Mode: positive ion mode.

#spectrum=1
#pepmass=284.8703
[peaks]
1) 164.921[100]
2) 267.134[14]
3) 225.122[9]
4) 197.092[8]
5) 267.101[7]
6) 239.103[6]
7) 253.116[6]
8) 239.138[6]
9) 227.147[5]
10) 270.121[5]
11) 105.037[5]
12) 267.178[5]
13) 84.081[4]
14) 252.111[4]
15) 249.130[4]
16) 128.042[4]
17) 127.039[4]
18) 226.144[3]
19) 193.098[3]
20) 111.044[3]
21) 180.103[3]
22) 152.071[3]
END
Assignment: No annotation. RT = 41 s

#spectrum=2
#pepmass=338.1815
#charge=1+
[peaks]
1) 306.155[100] "C13H24NO7+"
2) 160.097[75] "C7H14NO3+"
3) 130.087[68] "C6H12NO2+"
4) 174.113[34] "C8H16NO3+"
5) 98.060[32] "C5H8NO+"
6) 87.044[30] "C4H7O2+"
7) 144.102[28] "C7H14NO2+"
8) 88.076[26] "C4H10NO+"
9) 320.184[24]
10) 146.082[20] "C6H12NO3+"
11) 288.145[19] "C13H22NO6+"
12) 118.086[18] "C5H12NO2+"
13) 142.087[17] "C7H12NO2+"
14) 321.111[16]
15) 320.146[15]
16) 112.076[15] "C6H10NO+"
17) 321.142[15]
18) 85.029[14] "C4H5O2+"
19) 111.044[14] "C6H7O2+"
20) 320.117[13]
21) 84.045[13] "C4H6NO+"
22) 101.060[12] "C5H9O2+"
END
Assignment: Ion C14H28NO8+, likely [M+H]+ of C14H27NO8; structure open. Likely class: Organooxygen compounds. RT = 41 s

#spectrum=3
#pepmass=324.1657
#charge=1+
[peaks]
1) 292.139[100] "C12H22NO7+"
2) 130.086[88] "C6H12NO2+"
3) 192.138[63] "C12H18NO+"
4) 306.153[47]
5) 307.128[41]
6) 87.044[37] "C4H7O2+"
7) 274.129[36] "C12H20NO6+"
8) 160.097[35] "C7H14NO3+"
9) 116.071[30] "C5H10NO2+"
10) 98.060[28] "C5H8NO+"
11) 146.081[26] "C6H12NO3+"
12) 264.125[23]
13) 264.159[22]
14) 144.102[20] "C7H14NO2+"
15) 88.076[19] "C4H10NO+"
16) 139.039[16] "C7H7O3+"
17) 111.044[16] "C6H7O2+"
18) 84.045[16] "C4H6NO+"
19) 94.065[16] "C6H8N+"
20) 306.098[14]
21) 112.076[14] "C6H10NO+"
22) 99.044[14] "C5H7O2+"
END
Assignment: Composition C13H26NO8+; not identified further. RT = 42 s

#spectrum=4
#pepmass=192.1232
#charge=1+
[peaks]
1) 160.097[100] "C7H14NO3+"
2) 192.123[72] "C8H18NO4+ precursor"
3) 98.060[55] "C5H8NO+"
4) 118.086[51] "C5H12NO2+"
5) 174.149[43]
6) 174.113[31] "C8H16NO3+"
7) 84.045[28] "C4H6NO+"
8) 142.086[24] "C7H12NO2+"
9) 102.055[24] "C4H8NO2+"
10) 128.019[24]
11) 98.097[17] "C6H12N+"
12) 86.060[17] "C4H8NO+"
13) 100.076[14] "C5H10NO+"
14) 88.076[14] "C4H10NO+"
15) 156.138[12]
16) 112.076[11] "C6H10NO+"
17) 84.081[10] "C5H10N+"
18) 116.071[10] "C5H10NO2+"
19) 99.044[10] "C5H7O2+"
20) 128.071[9] "C6H10NO2+"
21) 114.091[9] "C6H12NO+"
22) 114.055[8] "C5H8NO2+"
END
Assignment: Composition C8H18NO4+; not identified further. RT = 46 s

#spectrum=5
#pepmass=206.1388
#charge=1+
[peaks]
1) 206.139[100] "C9H20NO4+ precursor"
2) 174.113[30] "C8H16NO3+"
3) 88.076[17] "C4H10NO+"
4) 98.060[14] "C5H8NO+"
5) 128.071[13] "C6H10NO2+"
6) 170.081[12]
7) 132.102[12] "C6H14NO2+"
8) 111.044[9] "C6H7O2+"
9) 112.076[9] "C6H10NO+"
10) 116.071[9] "C5H10NO2+"
11) 188.128[8] "C9H18NO3+"
12) 83.049[8] "C5H7O+"
13) 156.102[8] "C8H14NO2+"
14) 142.086[7] "C7H12NO2+"
15) 100.076[6] "C5H10NO+"
16) 99.044[6] "C5H7O2+"
17) 188.092[6]
18) 85.029[6] "C4H5O2+"
19) 118.086[6] "C5H12NO2+"
20) 84.045[5] "C4H6NO+"
21) 126.055[5] "C6H8NO2+"
22) 164.921[5]
END
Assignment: Composition C9H20NO4+; not identified further. RT = 47 s

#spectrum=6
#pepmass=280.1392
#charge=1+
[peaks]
1) 248.113[100] "C10H18NO6+"
2) 262.129[70] "C11H20NO6+"
3) 230.103[41] "C10H16NO5+"
4) 244.118[26] "C11H18NO5+"
5) 212.092[25] "C10H14NO4+"
6) 111.044[18] "C6H7O2+"
7) 126.055[16] "C6H8NO2+"
8) 134.060[16] "C8H8NO+"
9) 152.071[15] "C8H10NO2+"
10) 110.060[14] "C6H8NO+"
11) 124.076[14] "C7H10NO+"
12) 128.071[14] "C6H10NO2+"
13) 139.039[14] "C7H7O3+"
14) 144.066[13] "C6H10NO3+"
15) 97.029[12] "C5H5O2+"
16) 170.082[12] "C8H12NO3+"
17) 194.082[12] "C10H12NO3+"
18) 82.065[11] "C5H8N+"
19) 160.097[11] "C7H14NO3+"
20) 86.060[11] "C4H8NO+"
21) 99.044[11] "C5H7O2+"
22) 98.060[11] "C5H8NO+"
END
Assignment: Ion C11H22NO7+, likely [M+H]+ of C11H21NO7; structure open. RT = 50 s

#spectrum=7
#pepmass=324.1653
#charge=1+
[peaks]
1) 292.139[100] "C12H22NO7+"
2) 130.086[87] "C6H12NO2+"
3) 306.155[54] "C13H24NO7+"
4) 274.129[34] "C12H20NO6+"
5) 121.028[32] "C7H5O2+"
6) 160.097[28] "C7H14NO3+"
7) 87.044[27] "C4H7O2+"
8) 116.071[27] "C5H10NO2+"
9) 146.081[22] "C6H12NO3+"
10) 181.050[21]
11) 98.060[19] "C5H8NO+"
12) 126.055[17] "C6H8NO2+"
13) 288.108[15]
14) 88.076[13] "C4H10NO+"
15) 288.144[12] "C13H22NO6+"
16) 112.076[11] "C6H10NO+"
17) 127.040[11] "C6H7O3+"
18) 144.102[11] "C7H14NO2+"
19) 138.055[10] "C7H8NO2+"
20) 95.049[10] "C6H7O+"
21) 256.119[9] "C12H18NO5+"
22) 139.039[9] "C7H7O3+"
END
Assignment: Composition C13H26NO8+; not identified further. RT = 51 s

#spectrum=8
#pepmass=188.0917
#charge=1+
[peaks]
1) 128.071[100] "C6H10NO2+"
2) 111.044[65] "C6H7O2+"
3) 170.081[37] "C8H12NO3+"
4) 84.045[36] "C4H6NO+"
5) 126.055[33] "C6H8NO2+"
6) 83.049[31] "C5H7O+"
7) 85.029[21] "C4H5O2+"
8) 110.060[18] "C6H8NO+"
9) 188.092[17] "C8H14NO4+ precursor"
10) 146.081[14] "C6H12NO3+"
11) 86.060[11] "C4H8NO+"
12) 114.055[11] "C5H8NO2+"
13) 82.065[10] "C5H8N+"
14) 152.071[9] "C8H10NO2+"
15) 98.060[7] "C5H8NO+"
16) 129.055[7] "C6H9O3+"
17) 100.076[6] "C5H10NO+"
18) 96.045[5] "C5H6NO+"
19) 156.066[5] "C7H10NO3+"
20) 142.087[4] "C7H12NO2+"
21) 124.076[3]
22) 97.029[3]
END
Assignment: Composition C8H14NO4+; not identified further. RT = 52 s

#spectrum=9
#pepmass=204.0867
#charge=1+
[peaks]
1) 138.055[100] "C7H8NO2+"
2) 126.055[72] "C6H8NO2+"
3) 144.066[43] "C6H10NO3+"
4) 84.045[31] "C4H6NO+"
5) 98.060[17] "C5H8NO+"
6) 97.029[16] "C5H5O2+"
7) 168.066[16] "C8H10NO3+"
8) 186.077[14] "C8H12NO4+"
9) 128.951[14]
10) 96.044[12] "C5H6NO+"
11) 204.086[11] "C8H14NO5+ precursor"
12) 162.076[10] "C6H12NO4+"
13) 127.039[8] "C6H7O3+"
14) 114.055[6] "C5H8NO2+"
15) 111.044[6] "C6H7O2+"
16) 154.050[5] "C7H8NO3+"
17) 109.029[5] "C6H5O2+"
18) 172.060[5] "C7H10NO4+"
19) 99.044[5] "C5H7O2+"
20) 90.055[5] "C3H8NO2+"
21) 85.029[4] "C4H5O2+"
22) 146.962[4]
END
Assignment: Composition C8H14NO5+; not identified further. May be an in-source fragment. RT = 52 s

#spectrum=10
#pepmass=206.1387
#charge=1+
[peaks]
1) 174.113[100] "C8H16NO3+"
2) 128.071[95] "C6H10NO2+"
3) 98.060[85] "C5H8NO+"
4) 170.081[80]
5) 111.044[66] "C6H7O2+"
6) 206.138[61] "C9H20NO4+ precursor"
7) 97.029[58] "C5H5O2+"
8) 114.055[48]
9) 126.055[46] "C6H8NO2+"
10) 156.066[40]
11) 142.086[38] "C7H12NO2+"
12) 88.076[38] "C4H10NO+"
13) 84.045[37] "C4H6NO+"
14) 83.049[32] "C5H7O+"
15) 188.092[32]
16) 112.076[28] "C6H10NO+"
17) 116.071[28] "C5H10NO2+"
18) 174.077[27]
19) 113.060[23] "C6H9O2+"
20) 110.060[22] "C6H8NO+"
21) 115.039[22]
22) 85.029[21] "C4H5O2+"
END
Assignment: Composition C9H20NO4+; not identified further. RT = 53 s

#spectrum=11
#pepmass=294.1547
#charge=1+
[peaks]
1) 262.129[100] "C11H20NO6+"
2) 276.144[70] "C12H22NO6+"
3) 244.118[32] "C11H18NO5+"
4) 111.044[31] "C6H7O2+"
5) 258.135[25] "C12H20NO5+"
6) 170.082[25]
7) 83.049[23] "C5H7O+"
8) 99.044[18] "C5H7O2+"
9) 85.029[18] "C4H5O2+"
10) 110.060[18] "C6H8NO+"
11) 124.076[18] "C7H10NO+"
12) 128.071[17] "C6H10NO2+"
13) 121.029[16] "C7H5O2+"
14) 125.060[16] "C7H9O2+"
15) 129.055[16] "C6H9O3+"
16) 226.108[16] "C11H16NO4+"
17) 126.055[15] "C6H8NO2+"
18) 148.097[14] "C6H14NO3+"
19) 152.071[14] "C8H10NO2+"
20) 95.049[14] "C6H7O+"
21) 148.076[14] "C9H10NO+"
22) 98.060[13] "C5H8NO+"
END
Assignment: Ion C12H24NO7+, likely [M+H]+ of C12H23NO7; structure open. RT = 54 s

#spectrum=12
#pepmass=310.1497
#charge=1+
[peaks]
1) 278.124[100] "C11H20NO7+"
2) 164.092[85] "C6H14NO4+"
3) 292.139[60] "C12H22NO7+"
4) 116.071[52] "C5H10NO2+"
5) 260.113[43] "C11H18NO6+"
6) 146.081[27] "C6H12NO3+"
7) 97.029[26] "C5H5O2+"
8) 102.055[25] "C4H8NO2+"
9) 293.114[22]
10) 87.044[20] "C4H7O2+"
11) 242.102[20] "C11H16NO5+"
12) 274.129[18] "C12H20NO6+"
13) 127.039[18] "C6H7O3+"
14) 165.055[18] "C9H9O3+"
15) 84.045[16] "C4H6NO+"
16) 111.044[14] "C6H7O2+"
17) 85.029[14] "C4H5O2+"
18) 130.087[13] "C6H12NO2+"
19) 98.060[13] "C5H8NO+"
20) 139.039[13] "C7H7O3+"
21) 115.039[12] "C5H7O3+"
22) 158.082[10] "C7H12NO3+"
END
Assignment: Composition C12H24NO8+; not identified further. RT = 55 s

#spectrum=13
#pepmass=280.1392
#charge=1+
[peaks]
1) 248.113[100] "C10H18NO6+"
2) 230.103[50] "C10H16NO5+"
3) 262.129[40] "C11H20NO6+"
4) 212.092[24] "C10H14NO4+"
5) 144.066[20] "C6H10NO3+"
6) 97.029[19] "C5H5O2+"
7) 170.081[17] "C8H12NO3+"
8) 126.055[16] "C6H8NO2+"
9) 244.118[16] "C11H18NO5+"
10) 168.066[15] "C8H10NO3+"
11) 111.044[14] "C6H7O2+"
12) 134.060[14] "C8H8NO+"
13) 152.071[13] "C8H10NO2+"
14) 182.081[12] "C9H12NO3+"
15) 134.081[11] "C5H12NO3+"
16) 128.071[11] "C6H10NO2+"
17) 146.081[11] "C6H12NO3+"
18) 104.071[10] "C4H10NO2+"
19) 124.076[10] "C7H10NO+"
20) 98.060[9] "C5H8NO+"
21) 110.060[9] "C6H8NO+"
22) 139.039[9] "C7H7O3+"
END
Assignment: Ion C11H22NO7+, likely [M+H]+ of C11H21NO7; structure open. RT = 56 s

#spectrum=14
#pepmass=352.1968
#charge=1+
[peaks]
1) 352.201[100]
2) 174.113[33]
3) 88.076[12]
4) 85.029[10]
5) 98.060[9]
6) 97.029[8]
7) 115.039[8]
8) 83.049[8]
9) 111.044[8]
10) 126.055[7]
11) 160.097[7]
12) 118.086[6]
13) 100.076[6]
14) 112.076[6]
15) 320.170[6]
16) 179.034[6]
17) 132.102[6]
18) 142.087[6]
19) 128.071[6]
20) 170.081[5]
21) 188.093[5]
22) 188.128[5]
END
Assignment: Not annotated. RT = 56 s

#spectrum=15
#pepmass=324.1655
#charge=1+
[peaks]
1) 292.139[100] "C12H22NO7+"
2) 130.086[81] "C6H12NO2+"
3) 306.155[31] "C13H24NO7+"
4) 274.129[29] "C12H20NO6+"
5) 87.044[23] "C4H7O2+"
6) 146.081[20] "C6H12NO3+"
7) 116.071[18] "C5H10NO2+"
8) 98.060[14] "C5H8NO+"
9) 256.118[8] "C12H18NO5+"
10) 260.113[8] "C11H18NO6+"
11) 242.103[8] "C11H16NO5+"
12) 85.029[7] "C4H5O2+"
13) 160.097[7] "C7H14NO3+"
14) 94.065[7] "C6H8N+"
15) 84.045[7] "C4H6NO+"
16) 88.076[7] "C4H10NO+"
17) 112.076[7] "C6H10NO+"
18) 139.039[7] "C7H7O3+"
19) 131.070[6] "C6H11O3+"
20) 144.102[6] "C7H14NO2+"
21) 164.071[6] "C9H10NO2+"
22) 224.092[6] "C11H14NO4+"
END
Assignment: Composition C13H26NO8+; not identified further. RT = 57 s

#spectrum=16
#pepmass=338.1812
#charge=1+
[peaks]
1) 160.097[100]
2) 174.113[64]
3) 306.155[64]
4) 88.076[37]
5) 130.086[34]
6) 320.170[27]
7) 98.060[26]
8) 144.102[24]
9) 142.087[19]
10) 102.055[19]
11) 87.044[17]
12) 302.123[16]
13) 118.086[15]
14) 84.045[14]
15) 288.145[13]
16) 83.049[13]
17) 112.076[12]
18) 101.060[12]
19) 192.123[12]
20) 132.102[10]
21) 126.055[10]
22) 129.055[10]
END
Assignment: No confident match or formula. RT = 57 s

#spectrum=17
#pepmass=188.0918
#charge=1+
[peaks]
1) 128.071[100] "C6H10NO2+"
2) 111.044[86] "C6H7O2+"
3) 85.029[77] "C4H5O2+"
4) 84.045[49] "C4H6NO+"
5) 126.055[48] "C6H8NO2+"
6) 83.049[42] "C5H7O+"
7) 170.081[32] "C8H12NO3+"
8) 146.081[27] "C6H12NO3+"
9) 129.055[20] "C6H9O3+"
10) 110.060[20] "C6H8NO+"
11) 86.060[17] "C4H8NO+"
12) 188.092[16] "C8H14NO4+ precursor"
13) 82.065[10] "C5H8N+"
14) 114.055[8] "C5H8NO2+"
15) 152.071[8] "C8H10NO2+"
16) 98.060[8] "C5H8NO+"
17) 156.066[6] "C7H10NO3+"
18) 100.076[4] "C5H10NO+"
19) 96.045[4]
20) 124.076[3]
21) 98.097[2]
22) 140.071[2]
END
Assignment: Composition C8H14NO4+; not identified further. May be an in-source fragment. RT = 58 s

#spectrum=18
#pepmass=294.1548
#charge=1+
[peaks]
1) 262.129[100] "C11H20NO6+"
2) 244.118[38] "C11H18NO5+"
3) 111.044[31] "C6H7O2+"
4) 134.081[25] "C5H12NO3+"
5) 128.071[23] "C6H10NO2+"
6) 129.055[19] "C6H9O3+"
7) 83.049[18] "C5H7O+"
8) 85.029[16] "C4H5O2+"
9) 184.097[12] "C9H14NO3+"
10) 138.055[12] "C7H8NO2+"
11) 146.081[11] "C6H12NO3+"
12) 116.071[11] "C5H10NO2+"
13) 110.060[11] "C6H8NO+"
14) 226.108[11] "C11H16NO4+"
15) 134.060[10] "C8H8NO+"
16) 144.066[10] "C6H10NO3+"
17) 126.055[10] "C6H8NO2+"
18) 276.144[10] "C12H22NO6+"
19) 160.097[10] "C7H14NO3+"
20) 86.060[10] "C4H8NO+"
21) 124.076[9] "C7H10NO+"
22) 212.092[9] "C10H14NO4+"
END
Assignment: Ion C12H24NO7+, likely [M+H]+ of C12H23NO7; structure open. RT = 60 s

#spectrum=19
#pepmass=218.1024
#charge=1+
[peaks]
1) 126.055[100] "C6H8NO2+"
2) 140.071[73] "C7H10NO2+"
3) 138.055[61] "C7H8NO2+"
4) 98.060[54] "C5H8NO+"
5) 84.045[49] "C4H6NO+"
6) 158.082[30] "C7H12NO3+"
7) 168.066[28] "C8H10NO3+"
8) 111.044[28] "C6H7O2+"
9) 85.029[27] "C4H5O2+"
10) 99.044[25] "C5H7O2+"
11) 182.081[22] "C9H12NO3+"
12) 113.060[19] "C6H9O2+"
13) 83.049[18] "C5H7O+"
14) 116.071[17] "C5H10NO2+"
15) 200.092[17] "C9H14NO4+"
16) 144.066[16] "C6H10NO3+"
17) 186.076[15] "C8H12NO4+"
18) 90.055[14] "C3H8NO2+"
19) 128.071[13] "C6H10NO2+"
20) 141.055[12] "C7H9O3+"
21) 96.045[12] "C5H6NO+"
22) 114.055[11] "C5H8NO2+"
END
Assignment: Composition C9H16NO5+; not identified further. RT = 61 s

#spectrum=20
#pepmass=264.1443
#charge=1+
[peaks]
1) 232.118[100] "C10H18NO5+"
2) 104.071[81] "C4H10NO2+"
3) 111.044[75] "C6H7O2+"
4) 97.029[52] "C5H5O2+"
5) 83.049[47] "C5H7O+"
6) 85.029[42] "C4H5O2+"
7) 129.055[41] "C6H9O3+"
8) 128.071[40] "C6H10NO2+"
9) 214.107[39] "C10H16NO4+"
10) 118.086[29] "C5H12NO2+"
11) 196.097[26] "C10H14NO3+"
12) 86.060[25] "C4H8NO+"
13) 144.066[22] "C6H10NO3+"
14) 126.055[22] "C6H8NO2+"
15) 114.055[20] "C5H8NO2+"
16) 146.081[20] "C6H12NO3+"
17) 197.081[19] "C10H13O4+"
18) 110.060[19] "C6H8NO+"
19) 115.039[18] "C5H7O3+"
20) 246.111[18]
21) 96.044[17] "C5H6NO+"
22) 84.045[15] "C4H6NO+"
END
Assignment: Composition C11H22NO6+; not identified further. RT = 61 s

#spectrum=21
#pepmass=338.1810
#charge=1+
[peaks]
1) 160.097[100] "C7H14NO3+"
2) 306.155[68] "C13H24NO7+"
3) 98.060[34] "C5H8NO+"
4) 144.102[33] "C7H14NO2+"
5) 118.086[31] "C5H12NO2+"
6) 130.086[27] "C6H12NO2+"
7) 320.171[23] "C14H26NO7+"
8) 174.113[20] "C8H16NO3+"
9) 146.081[20] "C6H12NO3+"
10) 142.087[18] "C7H12NO2+"
11) 88.076[15] "C4H10NO+"
12) 288.144[15] "C13H22NO6+"
13) 112.076[14] "C6H10NO+"
14) 321.108[14]
15) 87.044[12] "C4H7O2+"
16) 85.029[12] "C4H5O2+"
17) 102.055[12] "C4H8NO2+"
18) 121.029[11] "C7H5O2+"
19) 116.071[11] "C5H10NO2+"
20) 84.045[11] "C4H6NO+"
21) 86.060[10] "C4H8NO+"
22) 126.055[10] "C6H8NO2+"
END
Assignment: Composition C14H28NO8+; not identified further. Likely class: Organooxygen compounds. RT = 63 s

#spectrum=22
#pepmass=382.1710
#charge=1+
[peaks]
1) 138.055[100] "C7H8NO2+"
2) 204.087[46] "C8H14NO5+"
3) 186.076[42] "C8H12NO4+"
4) 126.055[38] "C6H8NO2+"
5) 144.066[35] "C6H10NO3+"
6) 168.066[26] "C8H10NO3+"
7) 98.060[10] "C5H8NO+"
8) 96.045[8] "C5H6NO+"
9) 84.045[8] "C4H6NO+"
10) 111.044[5] "C6H7O2+"
11) 97.029[4]
12) 127.039[3]
13) 83.049[3]
14) 190.108[3]
15) 365.132[3]
16) 109.029[3]
17) 218.103[2]
18) 140.071[2]
19) 200.092[2]
20) 110.060[2]
21) 85.029[2]
22) 87.044[2]
END
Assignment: Ion C15H28NO10+, likely [M+H]+ of C15H27NO10; structure open. RT = 65 s

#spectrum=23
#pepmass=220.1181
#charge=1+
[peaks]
1) 170.081[100] "C8H12NO3+"
2) 128.071[93] "C6H10NO2+"
3) 111.044[65] "C6H7O2+"
4) 126.055[52] "C6H8NO2+"
5) 188.092[49] "C8H14NO4+"
6) 84.045[37] "C4H6NO+"
7) 83.049[33] "C5H7O+"
8) 110.060[28] "C6H8NO+"
9) 85.029[26] "C4H5O2+"
10) 146.081[19] "C6H12NO3+"
11) 152.071[17] "C8H10NO2+"
12) 112.076[15] "C6H10NO+"
13) 188.128[15]
14) 86.060[12] "C4H8NO+"
15) 129.055[12] "C6H9O3+"
16) 126.091[11] "C7H12NO+"
17) 82.065[10] "C5H8N+"
18) 99.044[9] "C5H7O2+"
19) 100.076[9] "C5H10NO+"
20) 88.076[9] "C4H10NO+"
21) 98.060[8] "C5H8NO+"
22) 132.102[7] "C6H14NO2+"
END
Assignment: Ion C9H18NO5+, likely [M+H]+ of C9H17NO5; structure open. Likely class: Organooxygen compounds. RT = 65 s

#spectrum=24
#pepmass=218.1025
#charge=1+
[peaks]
1) 126.055[100] "C6H8NO2+"
2) 138.055[56] "C7H8NO2+"
3) 84.045[46] "C4H6NO+"
4) 158.081[37] "C7H12NO3+"
5) 140.071[37] "C7H10NO2+"
6) 182.081[28] "C9H12NO3+"
7) 168.066[27] "C8H10NO3+"
8) 98.060[24] "C5H8NO+"
9) 111.044[22] "C6H7O2+"
10) 200.092[21] "C9H14NO4+"
11) 141.055[16] "C7H9O3+"
12) 186.076[14] "C8H12NO4+"
13) 85.029[14] "C4H5O2+"
14) 128.071[12] "C6H10NO2+"
15) 83.049[12] "C5H7O+"
16) 99.044[11] "C5H7O2+"
17) 144.066[11] "C6H10NO3+"
18) 96.045[8] "C5H6NO+"
19) 113.060[8] "C6H9O2+"
20) 97.029[7] "C5H5O2+"
21) 110.060[7] "C6H8NO+"
22) 90.055[7] "C3H8NO2+"
END
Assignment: Composition C9H16NO5+; not identified further. RT = 66 s

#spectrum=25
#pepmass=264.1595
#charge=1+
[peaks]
1) 264.160[100] "C15H22NO3+ precursor"
2) 104.071[19] "C4H10NO2+"
3) 111.044[18] "C6H7O2+"
4) 232.118[14]
5) 85.029[10] "C4H5O2+"
6) 129.055[9] "C6H9O3+"
7) 83.049[9] "C5H7O+"
8) 128.071[9] "C6H10NO2+"
9) 86.060[6] "C4H8NO+"
10) 214.107[5]
11) 144.066[4] "C6H10NO3+"
12) 146.081[4] "C6H12NO3+"
13) 196.097[3] "C10H14NO3+"
14) 246.112[3]
15) 126.055[3] "C6H8NO2+"
16) 110.060[3] "C6H8NO+"
17) 84.045[2] "C4H6NO+"
18) 218.118[2] "C13H16NO2+"
19) 246.153[2]
20) 87.044[1] "C4H7O2+"
21) 140.071[1] "C7H10NO2+"
22) 98.060[1] "C5H8NO+"
END
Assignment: Composition C15H22NO3+; not identified further. RT = 68 s

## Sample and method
Source given for the study: Ocean Environmental Samples
Instrument: Q Exactive
Study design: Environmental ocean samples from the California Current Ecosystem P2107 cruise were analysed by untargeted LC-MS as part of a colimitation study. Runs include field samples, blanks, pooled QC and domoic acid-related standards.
Sample metadata: method: Q Exactive
Data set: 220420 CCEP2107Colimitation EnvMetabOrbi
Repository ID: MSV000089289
